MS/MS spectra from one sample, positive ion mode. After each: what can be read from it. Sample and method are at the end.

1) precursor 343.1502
Major (20-100%): 343.151 [C15H23N2O7+ (precursor)]
Minor (0-20%): 297.145 [C14H21N2O5+] / 297.108 [C13H17N2O6+] / 328.127 [C14H20N2O7+•] / 255.098 [C11H15N2O5+] / 310.116 [C14H18N2O6+•] / 282.121 [C13H18N2O5+•] / 283.129 [C13H19N2O5+] / 253.118 [C12H17N2O4+] / 284.137 [C13H20N2O5+•] / 251.103 [C12H15N2O4+] / 193.097 [C10H13N2O2+] / 311.124 [C14H19N2O6+] / 247.108 [C13H15N2O3+] / 265.117 / 219.077 / 209.092 [C10H13N2O3+] / 237.088 / 275.103 [C14H15N2O4+] / 268.105 / 138.055 [C7H8NO2+] / 211.107 [C10H15N2O3+] / 279.097 [C13H15N2O5+] / 208.097 [C11H14NO3+] / 225.124 [C11H17N2O3+] / 269.112 / 196.060 [C9H10NO4+] / 325.142 / 249.123 [C13H17N2O3+] / 224.116 / 175.087 [C10H11N2O+] / 166.086 [C9H12NO2+] / 86.060 [C4H8NO+] / 194.081 [C10H12NO3+] / 164.071 [C9H10NO2+] / 235.108 [C12H15N2O3+]
Call: Likely formula C15H22N2O7 ([M+H]+, ion C15H23N2O7+). Class: Carboxylic acids and derivatives. Estimated probability 1.00. tR 72 s.

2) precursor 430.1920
Major (20-100%): 239.149 [C10H23O6+] / 201.040 [C8H9O6+] / 89.060 [C4H9O2+] / 133.086 [C6H13O3+] / 155.034 [C7H7O4+] / 113.023 [C5H5O3+] / 173.045 [C7H9O5+] / 219.050 [C8H11O7+] / 349.149 [C15H25O9+] / 331.142 / 183.029 [C8H7O5+] / 157.050 [C7H9O4+] / 195.123 [C8H19O5+]
Minor (0-20%): 261.096 / 395.137 / 377.123 / 111.044 [C6H7O2+] / 177.112 [C8H17O4+] / 151.097 [C6H15O4+] / 129.018 [C5H5O4+] / 217.070 / 413.163 / 87.044 [C4H7O2+] / 359.113 / 303.123 / 313.107 / 243.084 / 395.095 / 129.055 [C6H9O3+] / 285.112 / 367.158 / 157.014 [C6H5O5+] / 349.091 / 367.150 / 367.102 / 377.085
Call: Likely formula C16H28O12 ([M+NH4]+, ion C16H32NO12+). Class: Carboxylic acids and derivatives. Estimated probability 0.99. tR 188 s.

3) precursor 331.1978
Major (20-100%): 143.082 [C6H11N2O2+] / 189.124 [C8H17N2O3+] / 115.087 [C5H11N2O+] / 118.086 [C5H12NO2+] / 214.119 [C9H16N3O3+] / 143.118 [C7H15N2O+] / 169.098 [C8H13N2O2+]
Minor (0-20%): 331.203 / 314.090 / 86.097 [C5H12N+] / 296.115 / 296.079 / 171.113 [C8H15N2O2+] / 141.102 [C7H13N2O+] / 313.116 / 314.124 / 313.083 / 268.084 / 313.151 / 163.075 / 168.065 / 287.144 / 268.118 / 109.065 / 138.055 / 95.049 / 313.186 / 153.055 / 315.188 / 84.045 / 191.070 / 153.066 / 269.064 / 250.074 / 93.070 / 267.084
Call: Likely formula C14H26N4O5 ([M+H]+, ion C14H27N4O5+). Estimated probability 0.94. tR 87 s.
Possible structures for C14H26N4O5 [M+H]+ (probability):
- CC(N)C(=O)NC(C)C(=O)NC(C)C(=O)NC(C(=O)O)C(C)C: 0.44
- not listed: 0.56

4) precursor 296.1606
Major (20-100%): 296.159 [C14H22N3O4+ (precursor)]
Minor (0-20%): 162.103 [C9H12N3+] / 250.144 / 278.103 / 279.133 / 136.076 [C8H10NO+] / 165.091 [C10H13O2+] / 250.108 [C13H16NO4+] / 149.096 [C10H13O+] / 137.080 / 278.141 / 208.133 [C12H18NO2+] / 238.108 [C12H16NO4+] / 192.102 [C11H14NO2+] / 191.107 [C12H15O2+] / 251.144 / 232.097 [C13H14NO3+] / 232.133 / 260.092 / 236.093 / 178.086 [C10H12NO2+] / 278.176 / 190.086 [C11H12NO2+] / 204.099 / 124.076 [C7H10NO+] / 161.096 [C11H13O+] / 105.070 [C8H9+] / 190.123 [C12H16NO+] / 218.082 [C12H12NO3+] / 176.107 [C11H14NO+] / 132.081 [C9H10N+] / 261.116 / 133.065 [C9H9O+] / 234.110 / 147.080 [C10H11O+] / 107.086 [C8H11+]
Call: Ion formula probably C14H22N3O4+. This ion alone may not settle the call. Estimated probability 0.88. tR 186 s.

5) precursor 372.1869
Major (20-100%): 85.029 [C4H5O2+] / 161.081 [C7H13O4+] / 99.044 [C5H7O2+] / 177.076 [C7H13O5+] / 111.044 [C6H7O2+]
Minor (0-20%): 87.044 [C4H7O2+] / 83.049 [C5H7O+] / 85.065 [C5H9O+] / 143.070 [C7H11O3+] / 159.065 [C7H11O4+] / 101.060 [C5H9O2+] / 129.055 [C6H9O3+] / 127.039 [C6H7O3+] / 97.029 [C5H5O2+] / 184.074 / 113.060 [C6H9O2+] / 104.107 / 337.095 / 145.049 [C6H9O4+] / 287.113 / 355.105 / 115.075 / 117.055 / 141.055 / 75.044 / 86.097 / 372.190 [C14H30NO10+ (precursor)] / 337.155 / 81.034 / 354.120 / 291.086 / 319.082 / 77.060 / 109.029 / 178.107 / 125.060
Call: Likely formula C14H26O10 ([M+NH4]+, ion C14H30NO10+). Class: Organooxygen compounds. Estimated probability 0.94. tR 57 s.

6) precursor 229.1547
Major (20-100%): 116.071 [C5H10NO2+] / 86.097 [C5H12N+]
Minor (0-20%): 229.156 [C11H21N2O3+ (precursor)] / 183.113 [C9H15N2O2+] / 84.045 [C4H6NO+] / 118.086 / 165.055 / 211.060 / 151.076 / 165.091 / 137.060 / 193.050 / 109.065 / 193.085 / 211.081 / 95.049 / 123.044 / 169.050 / 93.070 / 151.039 / 123.081 / 121.065 / 147.081 / 138.091 / 211.145 / 107.086 / 105.070 / 111.044 / 184.097 / 119.086 / 183.065 / 169.086 / 187.109 / 212.092 / 121.101 / 95.086
Call: Likely formula C11H20N2O3 ([M+H]+, ion C11H21N2O3+). Class: Carboxylic acids and derivatives. Estimated probability 0.93. tR 140 s.
Possible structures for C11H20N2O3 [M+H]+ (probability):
- Leucylproline, CC(C)CC(N)C(=O)N1CCCC1C(=O)O: 0.07
- H-Ile-Pro-OH, CCC(C)C(N)C(=O)N1CCCC1C(=O)O: 0.04
- not listed: 0.89

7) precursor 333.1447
Major (20-100%): 301.118 [C16H17N2O4+] / 333.145 [C17H21N2O5+ (precursor)]
Minor (0-20%): 241.098 [C14H13N2O2+] / 242.105 / 273.123 [C15H17N2O3+] / 315.134 [C17H19N2O4+] / 315.097 / 130.159 / 298.099 / 255.113 / 283.106 / 214.110 / 280.088 / 252.095 / 297.087 / 289.192 / 287.137 / 298.135 / 251.091
Call: Composition C17H21N2O5+; not identified further. Estimated probability 1.00. tR 165 s.

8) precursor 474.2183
Major (20-100%): 155.034 [C7H7O4+] / 89.060 [C4H9O2+] / 113.023 [C5H5O3+] / 393.175 / 133.086 [C6H13O3+] / 173.045 [C7H9O5+] / 283.176 [C12H27O7+] / 201.040 [C8H9O6+] / 222.149 [C13H20NO2+] / 421.104 / 183.029 [C8H7O5+] / 439.115 / 393.118 / 261.096
Minor (0-20%): 305.126 / 421.163 / 375.150 [C13H27O12+] / 239.149 [C10H23O6+] / 403.145 [C14H27O13+] / 357.134 / 219.049 / 217.071 [C9H13O6+] / 177.112 [C8H17O4+] / 403.093 / 347.113 / 86.097 / 375.106 / 329.102 / 457.290 / 87.044 [C4H7O2+] / 411.129 / 111.044 [C6H7O2+] / 357.099 / 439.180 / 287.115 / 157.050 [C7H9O4+]
Call: Composition C18H36NO13+; not identified further. Class: Carboxylic acids and derivatives. Estimated probability 0.99. tR 201 s.

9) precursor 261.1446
Major (20-100%): 86.097 [C5H12N+] / 132.102 [C6H14NO2+] / 243.113 / 84.045 [C4H6NO+]
Minor (0-20%): 198.113 [C10H16NO3+] / 244.118 / 130.050 [C5H8NO3+] / 215.119 / 243.077 / 113.060 [C6H9O2+] / 102.092 [C5H12NO+] / 179.070 [C10H11O3+] / 95.049 [C6H7O+] / 229.098 / 109.065 [C7H9O+] / 150.091 [C9H12NO+] / 167.082 / 197.130 / 169.087 / 197.082 / 86.060 / 85.065 / 99.044 / 151.075 / 83.049 / 233.129 / 142.050 / 123.081 / 150.058 / 225.112 / 217.098 / 149.024 / 97.065 / 217.134 / 137.060 / 119.086
Call: Likely formula C11H20N2O5 ([M+H]+, ion C11H21N2O5+). Class: Carboxylic acids and derivatives. Estimated probability 0.97. tR 158 s.
Possible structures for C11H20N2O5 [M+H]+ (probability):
- gamma-Glutamylleucine, CC(C)CC(NC(=O)CCC(N)C(=O)O)C(=O)O: 0.30
- gamma-Glu-Ile, CCC(C)C(NC(=O)CCC(N)C(=O)O)C(=O)O: 0.11
- not listed: 0.59

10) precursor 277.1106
Major (20-100%): 117.055 [C5H9O3+] / 99.044 [C5H7O2+] / 277.111 [C12H21O5S+ (precursor)]
Minor (0-20%): 215.092 [C10H15O5+] / 75.044 / 90.977 / 89.023
Call: Formula only (level 4): C12H20O5S, [M+H]+. tR 36 s.

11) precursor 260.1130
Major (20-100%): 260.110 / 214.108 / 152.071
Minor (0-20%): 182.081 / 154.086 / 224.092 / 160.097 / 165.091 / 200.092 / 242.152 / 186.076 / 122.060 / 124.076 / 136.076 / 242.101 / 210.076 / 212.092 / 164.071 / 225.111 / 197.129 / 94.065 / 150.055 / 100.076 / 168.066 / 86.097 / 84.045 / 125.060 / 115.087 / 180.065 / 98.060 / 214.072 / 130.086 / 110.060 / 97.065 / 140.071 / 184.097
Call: Unknown. tR 70 s.

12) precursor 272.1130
Major (20-100%): 272.113 [C12H18NO6+ (precursor)] / 178.086 [C10H12NO2+] / 226.108 [C11H16NO4+] / 208.097 [C11H14NO3+] / 236.092 [C12H14NO4+]
Minor (0-20%): 180.102 [C10H14NO2+] / 254.102 [C12H16NO5+] / 176.071 [C10H10NO2+] / 204.066 [C11H10NO3+] / 172.097 [C8H14NO3+] / 194.081 [C10H12NO3+] / 148.076 [C9H10NO+] / 224.092 [C11H14NO4+] / 218.081 [C12H12NO3+] / 206.081 [C11H12NO3+] / 222.076 [C11H12NO4+] / 168.066 [C8H10NO3+] / 166.086 [C9H12NO2+] / 126.091 [C7H12NO+] / 149.084 [C9H11NO+•] / 192.102 [C11H14NO2+] / 120.081 [C8H10N+] / 125.060 [C7H9O2+] / 160.076 [C10H10NO+] / 170.081 [C8H12NO3+] / 210.113 [C11H16NO3+] / 162.091 [C10H12NO+] / 150.092 [C9H12NO+] / 154.086 [C8H12NO2+] / 190.086 [C11H12NO2+] / 164.071 [C9H10NO2+] / 111.044 [C6H7O2+] / 124.076 [C7H10NO+] / 152.071 [C8H10NO2+] / 100.076 [C5H10NO+] / 164.107 [C10H14NO+]
Call: Likely formula C12H17NO6 ([M+H]+, ion C12H18NO6+). Estimated probability 0.90. tR 87 s.

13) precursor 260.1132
Major (20-100%): 260.112 [C11H18NO6+ (precursor)] / 214.107 [C10H16NO4+] / 152.071 [C8H10NO2+] / 165.091 [C10H13O2+] / 182.081 [C9H12NO3+]
Minor (0-20%): 154.086 [C8H12NO2+] / 224.092 [C11H14NO4+] / 200.092 [C9H14NO4+] / 160.097 [C7H14NO3+] / 242.101 / 136.076 [C8H10NO+] / 225.112 / 122.060 [C7H8NO+] / 174.076 [C7H12NO4+] / 186.076 [C8H12NO4+] / 210.076 [C10H12NO4+] / 212.092 [C10H14NO4+] / 225.076 [C11H13O5+] / 164.071 [C9H10NO2+] / 94.065 [C6H8N+] / 100.076 [C5H10NO+] / 95.049 [C6H7O+] / 124.076 [C7H10NO+] / 86.097 [C5H12N+] / 168.066 [C8H10NO3+] / 242.150 / 156.066 [C7H10NO3+] / 184.097 [C9H14NO3+] / 196.097 [C10H14NO3+] / 115.087 / 197.129 / 180.066 [C9H10NO3+] / 243.086 [C11H15O6+] / 110.060 [C6H8NO+] / 130.086 [C6H12NO2+] / 150.055 [C8H8NO2+]
Call: Likely formula C11H17NO6 ([M+H]+, ion C11H18NO6+). Class: Carboxylic acids and derivatives. Estimated probability 0.93. tR 64 s.

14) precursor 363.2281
Major (20-100%): 363.229 [C20H31N2O4+ (precursor)] / 319.202 [C18H27N2O3+] / 105.070 [C8H9+]
Minor (0-20%): 119.086 [C9H11+] / 118.050 [C4H8NO3+] / 109.101 [C8H13+] / 95.086 [C7H11+] / 345.143 / 229.159 [C16H21O+] / 145.101 [C11H13+] / 345.216 / 245.154 [C16H21O2+] / 211.148 [C16H19+] / 246.186 [C16H24NO+] / 169.101 [C13H13+] / 121.065 [C8H9O+] / 131.086 [C10H11+] / 102.055 [C4H8NO2+] / 149.023 [C8H5O3+] / 201.164 [C15H21+] / 183.117 [C14H15+] / 328.113 / 135.081 / 317.147 / 345.180 / 93.070 / 157.102 / 185.132 / 282.107 / 217.158 / 310.137 / 100.040 / 107.086 / 346.130 / 345.105 / 133.101
Call: Composition C20H31N2O4+; not identified further. Estimated probability 0.92. tR 228 s.

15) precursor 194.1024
Major (20-100%): 127.039 [C6H7O3+] / 151.076 / 99.044 [C5H7O2+] / 165.091 / 85.029 [C4H5O2+] / 145.050 [C6H9O4+]
Minor (0-20%): 159.065 [C7H11O4+] / 97.029 [C5H5O2+] / 129.055 [C6H9O3+] / 163.076 / 81.034 [C5H5O+] / 87.044 [C4H7O2+] / 176.106 / 162.092 / 137.060 / 177.076 [C7H13O5+] / 113.060 [C6H9O2+] / 101.023 [C4H5O3+] / 88.022 / 121.089 / 141.055 [C7H9O3+] / 131.049 / 179.094 / 134.097 / 75.044 / 109.029 / 115.039 / 176.070 / 91.054 / 170.973 / 101.060 / 109.065 / 111.044 / 141.970 / 166.086 / 148.076
Call: Likely formula C7H12O5 ([M+NH4]+, ion C7H16NO5+). Estimated probability 0.92. tR 51 s.

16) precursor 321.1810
Major (20-100%): 321.182 [C17H25N2O4+ (precursor)] / 277.155 [C15H21N2O3+]
Minor (0-20%): 303.171 [C17H23N2O3+] / 105.070 [C8H9+] / 303.134 / 187.112 [C13H15O+] / 145.101 [C11H13+] / 159.117 [C12H15+] / 179.094 [C10H13NO2+•] / 118.050 [C4H8NO3+] / 303.098 / 102.055 [C4H8NO2+] / 204.139 [C13H18NO+] / 161.096 [C11H13O+] / 259.145 [C15H19N2O2+] / 157.102 [C12H13+] / 286.143 [C17H20NO3+] / 289.118 / 275.137 / 95.049 / 275.103 / 100.039 / 242.118 / 257.128 / 304.121 / 257.092 / 99.044 / 261.124 / 162.091 / 203.107 / 180.102 / 285.087 / 169.101 / 131.086 / 143.086 / 136.076
Call: Ion formula probably C17H25N2O4+. Estimated probability 0.88. tR 118 s.

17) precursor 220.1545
Major (20-100%): 220.154 [C10H22NO4+ (precursor)] / 184.133 [C10H18NO2+] / 166.123 [C10H16NO+]
Minor (0-20%): 202.144 [C10H20NO3+] / 202.123 / 202.085 / 161.080 [C7H13O4+] / 174.091 / 121.101 [C9H13+] / 138.128 [C9H16N+] / 185.081 / 81.070 [C6H9+] / 93.070 [C7H9+] / 136.062 / 95.086 [C7H11+] / 149.096 [C10H13O+] / 107.085 [C8H11+] / 146.096 / 148.112 [C10H14N+] / 160.076 / 159.103 / 175.086 / 167.070 / 174.128 / 205.158 / 109.101 [C8H13+] / 79.054 [C6H7+] / 131.085 [C10H11+] / 185.117 [C10H17O3+] / 139.075 [C8H11O2+] / 173.117 [C9H17O3+] / 160.112 / 192.077 / 128.071 / 83.049 [C5H7O+] / 167.107 [C10H15O2+]
Call: Composition C10H22NO4+; not identified further. Estimated probability 0.98. tR 118 s.

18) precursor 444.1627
Major (20-100%): 263.089 [C10H11N6O3+] / 152.057 [C5H6N5O+] / 202.086 [C12H12NO2+] / 426.152 [C19H20N7O5+] / 218.067 [C9H8N5O2+] / 409.112
Minor (0-20%): 165.055 [C9H9O3+] / 246.062 [C10H8N5O3+] / 136.076 [C8H10NO+] / 391.101 / 363.108 [C17H13N7O3+•] / 248.092 [C13H14NO4+] / 247.109 / 84.045 [C4H6NO+] / 345.097 / 182.082 [C9H12NO3+] / 427.125 / 373.089 [C15H13N6O6+] / 317.102 / 381.122 / 299.091 / 86.096 [C5H12N+] / 373.133 / 391.142 / 345.135 / 123.044 [C7H7O2+] / 327.123 / 236.078 [C9H10N5O3+] / 271.097 / 327.086 / 201.102 [C12H13N2O+] / 349.093 [C18H13N4O4+] / 190.073 [C8H8N5O+] / 289.107 / 255.102 / 301.107
Call: Likely formula C19H21N7O6 ([M+H]+, ion C19H22N7O6+). Class: Carboxylic acids and derivatives. Estimated probability 0.94. tR 136 s.

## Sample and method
Source given for the study: Ocean Environmental Samples
MS platform: Q Exactive
Method: Q Exactive LC-MS
Title: 220420 PlumesBlooms EnvMetabOrbi
